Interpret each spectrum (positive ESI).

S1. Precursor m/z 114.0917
{55.0551  3 C4H7+ | 55.9352  4 | 67.0550  4 C5H7+ | 69.0706  34 C5H9+ | 70.0658  3 C4H8N+ | 72.9378  15 | 73.0655  7 C4H9O+ | 75.0267  5 | 79.0549  4 C6H7+ | 86.0606  6 C4H8NO+ | 87.0559  7 | 90.9483  6 | 91.0579  5 | 93.0372  8 | 95.0497  3 | 96.0813  3 C6H10N+ | 97.0653  18 C6H9O+ | 114.0917  100 C6H12NO+ (precursor)}
Identity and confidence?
The ion is C6H12NO+. Eluted at 0.1 min.

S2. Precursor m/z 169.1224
{69.0706  32 C5H9+ | 81.0705  71 C6H9+ | 83.0861  38 C6H11+ | 93.0704  42 C7H9+ | 95.0860  72 C7H11+ | 99.0445  54 C5H7O2+ | 107.0859  97 C8H11+ | 109.0652  100 C7H9O+ | 109.1016  51 C8H13+ | 111.0808  40 C7H11O+ | 123.0806  37 C8H11O+ | 123.1171  41 C9H15+ | 125.0963  44 C8H13O+ | 128.0195  40 | 146.0298  38 | 147.0252  66 | 151.1119  30 C10H15O+ | 153.0910  31 C9H13O2+}
Identity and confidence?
The ion is C10H17O2+. Eluted at 0.3 min.

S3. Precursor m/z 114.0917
{55.0551  3 C4H7+ | 55.9352  4 | 67.0550  4 C5H7+ | 69.0706  26 C5H9+ | 70.0658  4 C4H8N+ | 71.0298  3 | 72.9378  20 | 73.0655  4 C4H9O+ | 75.0267  4 | 79.0548  5 C6H7+ | 86.0606  5 C4H8NO+ | 87.0558  8 | 90.9482  6 | 91.0579  5 | 93.0371  7 | 96.0812  3 C6H10N+ | 97.0652  14 C6H9O+ | 114.0916  100 C6H12NO+ (precursor)}
What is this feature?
The ion is C6H12NO+. Eluted at 0.4 min.

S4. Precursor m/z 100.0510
{55.0550  44 | 56.9656  15 | 57.0455  19 C2H5N2+ | 58.0295  8 C2H4NO+ | 59.0499  12 | 60.0452  11 C2H6NO+ | 71.0498  6 | 72.0451  12 | 73.0403  100 C2H5N2O+ | 77.0134  6 | 79.0185  9 | 83.0246  7 C3H3N2O+ | 83.0497  20 | 83.0861  6 | 88.0047  13 | 89.0025  8 | 97.0101  6 | 100.0510  68 C3H6N3O+ (precursor)}
Identity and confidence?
Likely formula C3H5N3O ([M+H]+, ion C3H6N3O+). Eluted at 0.5 min.
Chance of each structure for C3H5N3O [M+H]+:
  cyanomethylurea, N#CCNC(N)=O: 0.15
  5-amino-1H-imidazol-4-ol, Nc1[nH]cnc1O: 0.07
  N=C1OC(=N)C1N (in silico): 0.06
  4-amino-1,3-dihydroimidazol-2-one, Nc1c[nH]c(=O)[nH]1: 0.05
  2,5-dihydro-1H-1,3,5-triazin-6-one, O=C1NC=NCN1: 0.05
  something else: 0.62

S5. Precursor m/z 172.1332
{67.0550  52 C5H7+ | 72.9378  10 | 83.0862  8 C6H11+ | 90.9483  14 | 95.0860  9 C7H11+ | 107.9508  7 | 109.1016  100 C8H13+ | 110.1049  9 | 111.0808  7 C7H11O+ | 119.0858  9 C9H11+ | 121.0079  15 | 130.9666  27 | 137.0963  7 C9H13O+ | 139.0183  12 | 148.9771  28 | 149.9612  21 | 150.0143  10 | 155.1067  22 C9H15O2+}
Identity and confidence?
Likely formula C9H14O2 ([M+NH4]+, ion C9H18NO2+). Eluted at 0.6 min.

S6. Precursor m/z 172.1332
{67.0550  51 C5H7+ | 72.9378  7 | 81.0704  6 C6H9+ | 89.9404  7 | 90.9482  16 | 95.0860  10 C7H11+ | 107.9508  6 | 109.1015  100 C8H13+ | 110.1049  9 | 119.0858  8 C9H11+ | 121.0078  12 | 130.9666  30 | 137.0961  7 C9H13O+ | 139.0182  12 | 148.9771  30 | 149.9612  18 | 150.0142  11 | 155.1067  19 C9H15O2+}
Which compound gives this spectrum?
Likely formula C9H14O2 ([M+NH4]+, ion C9H18NO2+). Eluted at 0.7 min.

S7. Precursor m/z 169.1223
{71.0499  47 C4H7O+ | 81.0705  84 C6H9+ | 83.0862  44 C6H11+ | 93.0704  55 C7H9+ | 95.0861  70 C7H11+ | 99.0446  57 C5H7O2+ | 107.0860  89 C8H11+ | 109.0652  100 C7H9O+ | 109.1015  57 C8H13+ | 111.0808  43 C7H11O+ | 119.0307  36 | 123.0806  48 C8H11O+ | 123.1170  44 C9H15+ | 125.0964  50 C8H13O+ | 128.0195  66 | 146.0300  49 | 147.0253  87 | 151.1119  41 C10H15O+}
Best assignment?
The ion is C10H17O2+. Eluted at 0.9 min.

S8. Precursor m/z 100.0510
{55.0551  35 | 56.9656  17 | 57.0455  21 C2H5N2+ | 58.0296  6 C2H4NO+ | 59.0499  9 | 60.0452  10 C2H6NO+ | 72.0451  11 | 73.0403  100 C2H5N2O+ | 77.0134  6 | 79.0185  8 | 83.0246  7 C3H3N2O+ | 83.0497  10 | 83.0861  5 | 88.0048  16 | 88.0237  4 | 89.0026  8 | 97.0103  5 | 100.0510  71 C3H6N3O+ (precursor)}
Which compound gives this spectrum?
Likely formula C3H5N3O ([M+H]+, ion C3H6N3O+). Eluted at 1.1 min.
Chance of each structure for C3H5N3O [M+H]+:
  cyanomethylurea, N#CCNC(N)=O: 0.16
  5-amino-1H-imidazol-4-ol, Nc1[nH]cnc1O: 0.07
  N=C1OC(=N)C1N (in silico): 0.06
  4-amino-1,3-dihydroimidazol-2-one, Nc1c[nH]c(=O)[nH]1: 0.05
  2,5-dihydro-1H-1,3,5-triazin-6-one, O=C1NC=NCN1: 0.05
  something else: 0.61

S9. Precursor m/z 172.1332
{67.0550  51 C5H7+ | 83.0861  6 C6H11+ | 89.9403  8 | 90.9482  10 | 95.0860  9 C7H11+ | 107.9509  10 | 109.1016  100 C8H13+ | 110.1049  11 | 119.0858  7 C9H11+ | 121.0078  8 | 122.0194  7 | 125.9611  6 | 130.9666  33 | 139.0183  9 | 148.9771  40 | 149.9612  15 | 150.0143  11 | 155.1067  20 C9H15O2+}
What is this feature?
Likely formula C9H14O2 ([M+NH4]+, ion C9H18NO2+). Eluted at 1.3 min.

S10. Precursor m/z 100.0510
{55.0550  31 | 56.9656  21 | 57.0455  16 C2H5N2+ | 58.0296  5 C2H4NO+ | 59.0499  8 | 60.0452  11 C2H6NO+ | 72.0451  10 | 73.0403  100 C2H5N2O+ | 77.0135  5 | 79.0185  11 | 83.0246  8 C3H3N2O+ | 83.0497  12 | 88.0048  15 | 88.0237  6 | 89.0025  7 | 97.0101  8 | 100.0510  65 C3H6N3O+ (precursor)}
Which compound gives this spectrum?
Likely formula C3H5N3O ([M+H]+, ion C3H6N3O+). Eluted at 1.3 min.
Chance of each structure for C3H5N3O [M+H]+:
  cyanomethylurea, N#CCNC(N)=O: 0.16
  5-amino-1H-imidazol-4-ol, Nc1[nH]cnc1O: 0.07
  N=C1OC(=N)C1N (in silico): 0.06
  4-amino-1,3-dihydroimidazol-2-one, Nc1c[nH]c(=O)[nH]1: 0.05
  2,5-dihydro-1H-1,3,5-triazin-6-one, O=C1NC=NCN1: 0.05
  something else: 0.61

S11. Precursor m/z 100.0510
{55.0550  30 | 56.9656  20 | 57.0455  18 C2H5N2+ | 58.0295  6 C2H4NO+ | 59.0499  9 | 60.0452  10 C2H6NO+ | 72.0451  11 | 73.0403  100 C2H5N2O+ | 77.0134  5 | 79.0185  11 | 83.0245  6 C3H3N2O+ | 83.0497  13 | 88.0048  17 | 88.0237  6 | 89.0025  8 | 97.0102  9 | 98.0077  6 | 100.0510  66 C3H6N3O+ (precursor)}
Identity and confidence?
Likely formula C3H5N3O ([M+H]+, ion C3H6N3O+). Eluted at 1.5 min.
Chance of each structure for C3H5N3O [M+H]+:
  cyanomethylurea, N#CCNC(N)=O: 0.15
  5-amino-1H-imidazol-4-ol, Nc1[nH]cnc1O: 0.07
  N=C1OC(=N)C1N (in silico): 0.06
  4-amino-1,3-dihydroimidazol-2-one, Nc1c[nH]c(=O)[nH]1: 0.05
  2,5-dihydro-1H-1,3,5-triazin-6-one, O=C1NC=NCN1: 0.05
  something else: 0.62

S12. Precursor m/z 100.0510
{55.0551  32 | 56.9656  21 | 57.0455  18 C2H5N2+ | 58.0296  6 C2H4NO+ | 59.0499  8 | 59.0612  5 | 60.0452  11 C2H6NO+ | 72.0451  10 | 73.0403  100 C2H5N2O+ | 77.0134  9 | 79.0185  10 | 83.0246  6 C3H3N2O+ | 83.0498  10 | 88.0048  16 | 88.0237  7 | 89.0025  7 | 97.0101  8 | 100.0510  66 C3H6N3O+ (precursor)}
Annotation?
Likely formula C3H5N3O ([M+H]+, ion C3H6N3O+). Eluted at 1.6 min.
Chance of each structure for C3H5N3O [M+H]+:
  cyanomethylurea, N#CCNC(N)=O: 0.15
  5-amino-1H-imidazol-4-ol, Nc1[nH]cnc1O: 0.07
  N=C1OC(=N)C1N (in silico): 0.06
  4-amino-1,3-dihydroimidazol-2-one, Nc1c[nH]c(=O)[nH]1: 0.05
  2,5-dihydro-1H-1,3,5-triazin-6-one, O=C1NC=NCN1: 0.05
  something else: 0.62

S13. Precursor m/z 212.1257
{57.0707  11 C4H9+ | 67.0550  11 C5H7+ | 81.0705  13 C6H9+ | 83.0222  60 | 83.0861  11 C6H11+ | 84.9602  11 | 88.0763  27 C4H10NO+ | 95.0861  12 C7H11+ | 107.0858  10 C8H11+ | 129.0480  12 | 145.0427  28 | 149.1327  9 | 149.9611  18 | 153.0912  9 C9H13O2+ | 172.9773  19 | 194.1153  100 C9H17NNaO2+ | 195.1382  13 | 212.1257  51 C9H19NNaO3+ (precursor)}
Best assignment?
The ion is C9H19NNaO3+. This ion alone may not settle the call. Eluted at 1.9 min.

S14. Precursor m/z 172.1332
{67.0550  50 C5H7+ | 81.0705  5 C6H9+ | 83.0862  5 C6H11+ | 95.0860  8 C7H11+ | 109.1015  100 C8H13+ | 110.1049  10 | 111.0807  4 C7H11O+ | 119.0858  7 C9H11+ | 130.9666  10 | 137.0962  6 C9H13O+ | 148.9771  11 | 150.0143  5 | 155.1067  20 C9H15O2+}
Best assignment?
Likely formula C9H14O2 ([M+NH4]+, ion C9H18NO2+). Eluted at 1.9 min.

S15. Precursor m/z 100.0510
{55.0551  32 | 56.9656  26 | 57.0455  18 C2H5N2+ | 59.0500  8 | 59.0612  9 | 60.0452  24 C2H6NO+ | 72.0451  8 | 73.0403  100 C2H5N2O+ | 77.0135  7 | 79.0185  14 | 83.0247  6 C3H3N2O+ | 83.0497  8 | 88.0048  19 | 88.0238  10 | 89.0025  9 | 97.0101  9 | 98.0077  5 | 100.0510  62 C3H6N3O+ (precursor)}
What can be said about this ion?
Likely formula C3H5N3O ([M+H]+, ion C3H6N3O+). Eluted at 2.0 min.
Chance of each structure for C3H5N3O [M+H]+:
  cyanomethylurea, N#CCNC(N)=O: 0.15
  5-amino-1H-imidazol-4-ol, Nc1[nH]cnc1O: 0.07
  N=C1OC(=N)C1N (in silico): 0.06
  4-amino-1,3-dihydroimidazol-2-one, Nc1c[nH]c(=O)[nH]1: 0.05
  2,5-dihydro-1H-1,3,5-triazin-6-one, O=C1NC=NCN1: 0.05
  something else: 0.62

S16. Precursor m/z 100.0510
{55.0551  25 | 56.9656  22 | 57.0456  20 C2H5N2+ | 59.0500  9 | 59.0612  14 | 60.0452  38 C2H6NO+ | 61.0405  5 | 72.0451  8 | 73.0404  100 C2H5N2O+ | 77.0135  6 | 79.0185  14 | 83.0247  6 C3H3N2O+ | 83.0498  6 | 83.0861  6 | 88.0049  17 | 89.0025  6 | 97.0101  6 | 100.0510  62 C3H6N3O+ (precursor)}
Identity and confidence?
Likely formula C3H5N3O ([M+H]+, ion C3H6N3O+). Eluted at 2.2 min.
Chance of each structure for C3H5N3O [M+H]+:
  cyanomethylurea, N#CCNC(N)=O: 0.15
  5-amino-1H-imidazol-4-ol, Nc1[nH]cnc1O: 0.07
  N=C1OC(=N)C1N (in silico): 0.06
  4-amino-1,3-dihydroimidazol-2-one, Nc1c[nH]c(=O)[nH]1: 0.05
  2,5-dihydro-1H-1,3,5-triazin-6-one, O=C1NC=NCN1: 0.05
  something else: 0.62

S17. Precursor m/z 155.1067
{55.0551  13 C4H7+ | 59.0499  6 C3H7O+ | 67.0550  100 C5H7+ | 68.0583  6 | 69.0706  4 C5H9+ | 72.9378  17 | 81.0705  17 C6H9+ | 83.0861  10 C6H11+ | 90.9482  6 | 91.0548  5 C7H7+ | 93.0704  5 C7H9+ | 95.0860  10 C7H11+ | 97.0653  6 C6H9O+ | 109.1016  39 C8H13+ | 111.0808  6 C7H11O+ | 113.9640  51 | 131.9744  12}
What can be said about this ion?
Likely formula C9H14O2 ([M+H]+, ion C9H15O2+). Eluted at 2.2 min.

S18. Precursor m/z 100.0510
{55.0551  29 | 56.9656  32 | 57.0455  21 C2H5N2+ | 59.0499  8 | 59.0612  27 | 60.0452  71 C2H6NO+ | 61.0404  10 | 70.0132  6 | 72.0450  8 | 73.0403  100 C2H5N2O+ | 77.0134  7 | 79.0185  15 | 83.0498  7 | 83.0861  5 | 88.0048  15 | 88.0237  7 | 89.0025  8 | 100.0510  71 C3H6N3O+ (precursor)}
What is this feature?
Likely formula C3H5N3O ([M+H]+, ion C3H6N3O+). Eluted at 2.4 min.
Chance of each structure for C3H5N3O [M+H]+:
  cyanomethylurea, N#CCNC(N)=O: 0.15
  5-amino-1H-imidazol-4-ol, Nc1[nH]cnc1O: 0.07
  N=C1OC(=N)C1N (in silico): 0.06
  4-amino-1,3-dihydroimidazol-2-one, Nc1c[nH]c(=O)[nH]1: 0.05
  2,5-dihydro-1H-1,3,5-triazin-6-one, O=C1NC=NCN1: 0.05
  something else: 0.62

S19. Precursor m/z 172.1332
{67.0549  51 C5H7+ | 81.0705  5 C6H9+ | 83.0861  5 C6H11+ | 95.0860  8 C7H11+ | 109.1015  100 C8H13+ | 110.1048  11 | 111.0807  4 C7H11O+ | 119.0858  8 C9H11+ | 137.0961  7 C9H13O+ | 155.1066  24 C9H15O2+}
What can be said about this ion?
The ion is C9H18NO2+. Eluted at 2.5 min.

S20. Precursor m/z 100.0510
{55.0551  29 | 56.9656  26 | 57.0456  19 C2H5N2+ | 59.0500  8 | 59.0612  39 | 60.0452  97 C2H6NO+ | 61.0404  10 | 72.0451  8 | 73.0403  100 C2H5N2O+ | 79.0185  16 | 83.0246  7 C3H3N2O+ | 83.0497  7 | 83.0862  9 | 88.0048  18 | 88.0237  7 | 89.0025  8 | 97.0101  8 | 100.0510  70 C3H6N3O+ (precursor)}
Annotation?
Likely formula C3H5N3O ([M+H]+, ion C3H6N3O+). Eluted at 2.6 min.
Chance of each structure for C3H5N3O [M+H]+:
  cyanomethylurea, N#CCNC(N)=O: 0.15
  5-amino-1H-imidazol-4-ol, Nc1[nH]cnc1O: 0.07
  N=C1OC(=N)C1N (in silico): 0.06
  4-amino-1,3-dihydroimidazol-2-one, Nc1c[nH]c(=O)[nH]1: 0.05
  2,5-dihydro-1H-1,3,5-triazin-6-one, O=C1NC=NCN1: 0.05
  something else: 0.62

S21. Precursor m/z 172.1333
{67.0549  49 C5H7+ | 81.0705  5 C6H9+ | 83.0861  5 C6H11+ | 95.0860  7 C7H11+ | 109.1015  100 C8H13+ | 110.1049  9 | 119.0858  8 C9H11+ | 137.0961  7 C9H13O+ | 155.1066  23 C9H15O2+}
Which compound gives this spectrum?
The ion is C9H18NO2+. Eluted at 2.7 min.

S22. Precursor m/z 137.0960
{55.9353  28 | 56.9656  51 | 67.0550  24 C5H7+ | 72.9379  17 | 79.0551  11 C6H7+ | 81.0705  100 C6H9+ | 88.9692  11 | 91.0549  16 C7H7+ | 93.0704  19 C7H9+ | 95.0860  65 C7H11+ | 97.0655  17 C6H9O+ | 109.0654  11 C7H9O+ | 113.9640  41 | 120.0446  8 | 121.1017  9 | 128.9509  63 | 131.9745  9 | 137.0963  38 C9H13O+ (precursor)}
What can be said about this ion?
Likely formula C9H12O ([M+H]+, ion C9H13O+). Eluted at 2.8 min.

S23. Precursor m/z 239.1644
{71.0499  65 C4H7O+ | 81.0705  71 C6H9+ | 85.0653  69 C5H9O+ | 95.0859  70 C7H11+ | 97.0653  60 C6H9O+ | 99.0445  61 C5H7O2+ | 107.0859  56 C8H11+ | 111.0807  86 C7H11O+ | 119.0858  61 C9H11+ | 121.1015  54 C9H13+ | 123.0807  100 C8H11O+ | 127.0755  58 C7H11O2+ | 145.1013  82 C11H13+ | 163.1120  61 C11H15O+ | 205.1221  58 C13H17O2+ | 221.1536  68 C14H21O2+ | 223.1328  55 C13H19O3+ | 239.1636  65 C14H23O3+ (precursor)}
What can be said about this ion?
Likely formula C14H22O3 ([M+H]+, ion C14H23O3+). Eluted at 2.8 min.

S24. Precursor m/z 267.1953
{67.0550  45 C5H7+ | 71.0499  57 C4H7O+ | 81.0705  100 C6H9+ | 93.0704  60 C7H9+ | 95.0860  78 C7H11+ | 97.0653  57 C6H9O+ | 107.0860  64 C8H11+ | 109.1016  55 C8H13+ | 111.0808  49 C7H11O+ | 119.0858  44 C9H11+ | 121.1015  45 C9H13+ | 123.0806  56 C8H11O+ | 125.0963  44 C8H13O+ | 127.0756  49 C7H11O2+ | 131.0856  47 C10H11+ | 133.1013  60 C10H13+ | 249.1853  82 C16H25O2+ | 267.1949  70 C16H27O3+ (precursor)}
Best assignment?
Likely formula C16H26O3 ([M+H]+, ion C16H27O3+). Eluted at 3.0 min.

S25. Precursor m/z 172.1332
{67.0550  50 C5H7+ | 81.0705  5 C6H9+ | 83.0862  5 C6H11+ | 95.0860  8 C7H11+ | 109.1015  100 C8H13+ | 110.1049  10 | 119.0858  8 C9H11+ | 130.9666  4 | 137.0962  7 C9H13O+ | 155.1067  22 C9H15O2+}
Which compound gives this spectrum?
Likely formula C9H14O2 ([M+NH4]+, ion C9H18NO2+). Eluted at 3.0 min.

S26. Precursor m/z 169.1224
{55.0551  19 C4H7+ | 67.0550  55 C5H7+ | 71.0498  14 C4H7O+ | 79.0549  12 C6H7+ | 81.0705  100 C6H9+ | 83.0862  11 C6H11+ | 85.0654  13 C5H9O+ | 93.0704  14 C7H9+ | 95.0860  16 C7H11+ | 107.0859  16 C8H11+ | 109.0652  13 C7H9O+ | 109.1016  10 C8H13+ | 123.1170  11 C9H15+ | 128.0195  12 | 133.1014  13 C10H13+ | 146.0299  16 | 147.0252  15 | 151.1118  12 C10H15O+}
What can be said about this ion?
The ion is C10H17O2+. Eluted at 3.1 min.

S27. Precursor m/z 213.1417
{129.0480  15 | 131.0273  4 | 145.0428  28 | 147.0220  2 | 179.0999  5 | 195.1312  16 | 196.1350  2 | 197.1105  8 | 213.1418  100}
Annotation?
No annotation. Eluted at 3.2 min.

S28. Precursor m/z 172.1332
{67.0550  50 C5H7+ | 71.0499  4 C4H7O+ | 81.0705  5 C6H9+ | 83.0861  6 C6H11+ | 95.0860  8 C7H11+ | 109.1015  100 C8H13+ | 110.1049  10 | 111.0808  4 C7H11O+ | 119.0858  8 C9H11+ | 137.0962  6 C9H13O+ | 155.1067  22 C9H15O2+}
Annotation?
The ion is C9H18NO2+. Eluted at 3.2 min.

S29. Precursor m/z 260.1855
{67.0550  33 C5H7+ | 69.0706  29 C5H9+ | 71.0498  32 C4H7O+ | 81.0705  57 C6H9+ | 85.0290  42 C4H5O2+ | 85.0654  37 C5H9O+ | 93.0704  29 C7H9+ | 95.0860  58 C7H11+ | 97.0653  29 C6H9O+ | 109.1015  34 C8H13+ | 121.1014  32 C9H13+ | 123.0808  31 C8H11O+ | 127.0756  30 C7H11O2+ | 141.0910  29 C8H13O2+ | 161.1328  45 C12H17+ | 197.1537  41 C12H21O2+ | 207.1382  52 C13H19O2+ | 225.1487  100 C13H21O3+}
What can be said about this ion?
Likely formula C13H22O4 ([M+NH4]+, ion C13H26NO4+). Eluted at 3.3 min.

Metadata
Acquired on: Q Exactive
Study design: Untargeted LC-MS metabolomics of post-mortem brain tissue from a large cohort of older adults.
Run type: blank
Title: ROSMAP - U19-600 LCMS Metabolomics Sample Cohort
